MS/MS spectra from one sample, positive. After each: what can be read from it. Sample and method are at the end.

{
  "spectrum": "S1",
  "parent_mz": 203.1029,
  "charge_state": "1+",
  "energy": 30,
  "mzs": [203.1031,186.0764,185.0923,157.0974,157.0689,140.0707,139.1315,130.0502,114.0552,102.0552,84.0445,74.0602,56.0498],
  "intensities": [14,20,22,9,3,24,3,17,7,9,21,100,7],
  "ion": ["precursor","C8H12NO4+ (loss of NH3)","","C7H13N2O2+ (loss of CH2O2)","","C7H10NO2+ (loss of CH5NO2)","","C5H8NO3+ (loss of C3H7NO)","C5H8NO2+ (loss of C3H7NO2)","C4H8NO2+ (loss of C4H7NO2)","C4H6NO+ (loss of C4H9NO3)","C3H8NO+ (loss of C5H7NO3)","C3H6N+ (loss of C5H9NO4)"]
}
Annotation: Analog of Glutamylglycine (NC(CCC(=O)NCC(=O)O)C(=O)O); mass difference -1.9793, +CH2 -O. 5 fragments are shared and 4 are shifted. Ion C8H15N2O4+, neutral C8H14N2O4. The scaffold is a hypothesis. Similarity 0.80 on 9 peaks. Retention time: 466 s.

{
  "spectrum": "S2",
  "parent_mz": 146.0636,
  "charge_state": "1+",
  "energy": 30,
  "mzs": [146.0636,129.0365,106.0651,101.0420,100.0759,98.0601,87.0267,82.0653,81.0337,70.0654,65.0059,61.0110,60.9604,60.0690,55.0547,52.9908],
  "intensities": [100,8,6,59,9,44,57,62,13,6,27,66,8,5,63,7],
  "ion": ["precursor","C6H9OS+ (loss of NH3)","","C5H9S+ (loss of CH3NO)","C5H10NO+ (loss of CH2S)","C5H8NO+ (loss of CH4S)","C4H7S+ (loss of C2H5NO)","C5H8N+ (loss of CH4OS)","C5H5O+ (loss of CH7NS)","C4H8N+ (loss of C2H4OS)","CH5OS+ (loss of C5H7N)","C2H5S+ (loss of C4H7NO)","","","C4H7+ (loss of C2H5NOS)",""]
}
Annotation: Composition C6H12NOS+; not identified further. Likely class: Sulfoxides. Estimated probability 1.00. Retention time: 467 s.

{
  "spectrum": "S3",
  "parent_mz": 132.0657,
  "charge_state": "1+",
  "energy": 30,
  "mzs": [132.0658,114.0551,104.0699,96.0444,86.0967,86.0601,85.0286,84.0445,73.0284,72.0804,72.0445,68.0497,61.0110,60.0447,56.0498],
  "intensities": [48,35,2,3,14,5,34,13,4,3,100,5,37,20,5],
  "ion": ["precursor","C5H8NO2+ (loss of H2O)","","","","C4H8NO+ (loss of CH2O2)","C4H5O2+ (loss of CH5NO)","C4H6NO+ (loss of CH4O2)","C3H5O2+ (loss of C2H5NO)","","C3H6NO+ (loss of C2H4O2)","C4H6N+ (loss of CH2O2 + H2O)","","C2H6NO+ (loss of C3H4O2)","C3H6N+ (loss of C2H4O3)"]
}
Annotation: Composition C5H10NO3+; not identified further. Likely class: Organooxygen compounds. Estimated probability 1.00. Retention time: 467 s.
Chance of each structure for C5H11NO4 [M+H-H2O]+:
  3-amino-5-(hydroxymethyl)oxolane-2,4-diol, NC1C(O)OC(CO)C1O: 0.24
  3-amino-2,4,5-trihydroxypentanal, NC(C(O)C=O)C(O)CO: 0.12
  2-amino-3,4,5-trihydroxypentanal, NC(C=O)C(O)C(O)CO: 0.05
  4-amino-4-deoxy-arabinopyranose, NC1COC(O)C(O)C1O: 0.05
  5-(aminomethyl)oxolane-2,3,4-triol, NCC1OC(O)C(O)C1O: 0.03
  other: 0.51

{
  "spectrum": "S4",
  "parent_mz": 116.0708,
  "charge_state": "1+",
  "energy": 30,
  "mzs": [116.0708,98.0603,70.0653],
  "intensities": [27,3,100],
  "ion": ["precursor","","C4H8N+ (loss of CH2O2)"]
}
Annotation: Composition C5H10NO2+; not identified further. Possibly formed in the source. Estimated probability 1.00. Retention time: 467 s.

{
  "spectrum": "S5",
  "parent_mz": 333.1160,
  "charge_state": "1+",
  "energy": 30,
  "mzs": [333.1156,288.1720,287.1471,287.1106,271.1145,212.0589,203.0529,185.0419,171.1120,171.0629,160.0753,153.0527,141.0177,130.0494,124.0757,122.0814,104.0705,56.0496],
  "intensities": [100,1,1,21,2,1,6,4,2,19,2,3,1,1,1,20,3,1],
  "ion": ["precursor","","","C11H20NaO7+ (loss of CH2O2)","","","C6H12NaO6+ (loss of C6H10O3)","C6H10NaO5+ (loss of C6H12O4)","","C6H12NaO4+ (loss of C6H10O5)","","C6H10NaO3+ (loss of C6H12O6)","","","","","",""]
}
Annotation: Likely formula C12H22O9 ([M+Na]+, ion C12H22NaO9+). Estimated probability 0.99. Retention time: 468 s.

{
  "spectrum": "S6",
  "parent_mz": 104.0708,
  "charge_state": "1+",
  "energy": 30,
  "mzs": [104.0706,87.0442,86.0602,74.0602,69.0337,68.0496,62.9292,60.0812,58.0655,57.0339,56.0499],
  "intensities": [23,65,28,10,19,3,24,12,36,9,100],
  "ion": ["precursor","C4H7O2+ (loss of NH3)","C4H8NO+ (loss of H2O)","C3H8NO+ (loss of CH2O)","C4H5O+ (loss of H2O + NH3)","","","C3H10N+ (loss of CO2)","C3H8N+ (loss of CH2O2)","C3H5O+ (loss of CH5NO)","C3H6N+ (loss of CH4O2)"]
}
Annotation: Composition C4H10NO2+; not identified further. Estimated probability 1.00. Retention time: 468 s.

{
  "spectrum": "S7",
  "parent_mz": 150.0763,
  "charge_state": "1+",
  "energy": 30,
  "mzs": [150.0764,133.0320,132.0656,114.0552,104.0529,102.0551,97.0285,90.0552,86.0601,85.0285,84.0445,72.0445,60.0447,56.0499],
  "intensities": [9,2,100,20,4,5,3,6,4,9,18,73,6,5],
  "ion": ["precursor","","C5H10NO3+ (loss of H2O)","C5H8NO2+ (loss of 2 H2O)","","C4H8NO2+ (loss of CH4O2)","C5H5O2+ (loss of 2 H2O + NH3)","C3H8NO2+ (loss of C2H4O2)","C4H8NO+ (loss of CH2O2 + H2O)","C4H5O2+ (loss of CH7NO2)","C4H6NO+ (loss of CH6O3)","C3H6NO+ (loss of C2H6O3)","C2H6NO+ (loss of C3H6O3)","C3H6N+ (loss of C2H6O4)"]
}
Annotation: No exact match. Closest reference: Kanosamine, NC(C(O)C=O)C(O)C(O)CO ([M+H]+ 180.0866), shifted by -30.0106 (-CH2O). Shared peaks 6, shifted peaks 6. Ion C5H12NO4+, neutral C5H11NO4. Treat the relationship as a lead only. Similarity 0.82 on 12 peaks. Retention time: 468 s.

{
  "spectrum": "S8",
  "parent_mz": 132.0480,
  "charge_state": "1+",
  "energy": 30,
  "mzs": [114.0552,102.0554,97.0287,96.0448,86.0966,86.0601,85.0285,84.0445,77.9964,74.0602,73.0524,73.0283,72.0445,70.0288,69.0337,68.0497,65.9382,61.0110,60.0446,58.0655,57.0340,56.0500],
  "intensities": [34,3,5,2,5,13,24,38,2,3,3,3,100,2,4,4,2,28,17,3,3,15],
  "ion": ["","","","","","C4H8NO+ (loss of CH2S)","","C4H6NO+ (loss of CH4S)","","","","","C3H6NO+ (loss of C2H4S)","","","C4H6N+ (loss of CH4OS)","","C2H5S+ (loss of C3H5NO)","C2H6NO+ (loss of C3H4S)","","","C3H6N+ (loss of C2H4OS)"]
}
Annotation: Composition C5H10NOS+; not identified further. Estimated probability 0.97. Retention time: 468 s.
Chance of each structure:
  N-(methylsulfanylmethyl)prop-2-enamide, C=CC(=O)NCSC as [M+H]+: 0.18
  Methionine, CSCCC(N)C(=O)O as [M+H-H2O]+: 0.17
  other: 0.65

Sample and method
Organism or sample type: Arabidopsis thaliana
MS platform: Thermo Q Exactive HF hybrid Orbitrap
Sample: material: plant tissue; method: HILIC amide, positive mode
Study: Arabidopsis Nit1 knockout metabolomics
